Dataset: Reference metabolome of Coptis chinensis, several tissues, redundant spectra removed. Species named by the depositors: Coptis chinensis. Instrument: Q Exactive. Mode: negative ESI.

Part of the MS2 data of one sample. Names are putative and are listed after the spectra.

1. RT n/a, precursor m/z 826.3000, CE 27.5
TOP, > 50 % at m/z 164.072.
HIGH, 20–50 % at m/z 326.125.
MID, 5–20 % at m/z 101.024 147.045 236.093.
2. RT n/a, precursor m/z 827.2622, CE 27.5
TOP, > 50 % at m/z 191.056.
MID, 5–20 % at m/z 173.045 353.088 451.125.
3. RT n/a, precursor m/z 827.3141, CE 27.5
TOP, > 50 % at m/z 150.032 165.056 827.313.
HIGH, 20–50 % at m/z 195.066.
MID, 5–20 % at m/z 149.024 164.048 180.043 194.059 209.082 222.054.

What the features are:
1 (826.3000): Not annotated.
2 (827.2622): Unassigned.
3 (827.3141): Unknown.
